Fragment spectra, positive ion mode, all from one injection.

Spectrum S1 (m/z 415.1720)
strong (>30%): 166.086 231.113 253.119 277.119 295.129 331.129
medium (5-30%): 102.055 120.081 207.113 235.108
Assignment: Ion C18H27N2O9+, likely [M+H]+ of C18H26N2O9; structure open. Likely class: Carboxylic acids and derivatives. tR 1.6 min.

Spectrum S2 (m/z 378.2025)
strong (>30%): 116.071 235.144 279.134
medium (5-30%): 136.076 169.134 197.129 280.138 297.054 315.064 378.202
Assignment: Ion C19H28N3O5+, likely [M+H]+ of C19H27N3O5; structure open. Likely class: Carboxylic acids and derivatives. tR 1.6 min.
Ranked candidates for C19H27N3O5 [M+H]+: 12% Val-Tyr-Pro, CC(C)C(N)C(=O)NC(Cc1ccc(O)cc1)C(=O)N1CCCC1C(=O)O; 7% Val-Pro-Tyr, CC(C)C(N)C(=O)N1CCCC1C(=O)NC(Cc1ccc(O)cc1)C(=O)O; 81% other

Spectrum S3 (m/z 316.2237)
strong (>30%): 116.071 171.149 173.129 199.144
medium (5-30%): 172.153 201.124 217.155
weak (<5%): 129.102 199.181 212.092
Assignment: Ion C15H30N3O4+, likely [M+H]+ of C15H29N3O4; structure open. tR 1.7 min.
Ranked candidates for C15H29N3O4 [M+H]+: 46% CC(C)C(N)C(=O)NC(C(=O)NC(C(=O)O)C(C)C)C(C)C; 54% other

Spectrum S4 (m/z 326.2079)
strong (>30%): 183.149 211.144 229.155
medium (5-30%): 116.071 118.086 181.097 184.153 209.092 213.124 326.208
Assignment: Ion C16H28N3O4+, likely [M+H]+ of C16H27N3O4; structure open. tR 1.7 min.
Ranked candidates for C16H27N3O4 [M+H]+: 47% Pro-Ile-Pro, CCC(C)C(NC(=O)C1CCCN1)C(=O)N1CCCC1C(=O)O; 14% Pro-Leu-Pro, CC(C)CC(NC(=O)C1CCCN1)C(=O)N1CCCC1C(=O)O; 39% other

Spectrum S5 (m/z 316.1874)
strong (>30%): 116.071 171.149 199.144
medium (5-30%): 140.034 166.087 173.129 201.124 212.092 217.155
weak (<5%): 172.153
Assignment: Ion C14H26N3O5+, likely [M+H]+ of C14H25N3O5; structure open. Likely class: Carboxylic acids and derivatives. tR 1.6 min.

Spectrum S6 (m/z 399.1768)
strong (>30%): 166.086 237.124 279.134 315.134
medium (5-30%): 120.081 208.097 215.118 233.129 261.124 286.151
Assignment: Ion C18H27N2O8+, likely [M+H]+ of C18H26N2O8; structure open. Likely class: Carboxylic acids and derivatives. tR 1.6 min.

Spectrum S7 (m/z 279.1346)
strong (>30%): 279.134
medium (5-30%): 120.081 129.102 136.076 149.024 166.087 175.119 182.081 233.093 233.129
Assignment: The ion is C14H19N2O4+. Likely class: Carboxylic acids and derivatives. May be an in-source fragment. tR 1.6 min.

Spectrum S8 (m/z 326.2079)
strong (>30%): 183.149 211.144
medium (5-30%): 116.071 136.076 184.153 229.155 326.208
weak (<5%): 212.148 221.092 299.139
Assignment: Ion C16H28N3O4+, likely [M+H]+ of C16H27N3O4; structure open. tR 1.8 min.

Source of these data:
Sample origin: Mitsuaria sp. PDC51
Instrument: Q Exactive
Preparation in this study: Culture supernatant dried, extracted with methanol:water 1:1; reverse phase C18 LC-MS/MS on Q Exactive, positive electrospray ionization.
Method: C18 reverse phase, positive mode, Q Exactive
Medium: R2A
Material: culture supernatant
Strain: Mitsuaria sp. PDC51
Extract: methanol-water (1:1)
Data set: Populus trees 153 microbial isolates
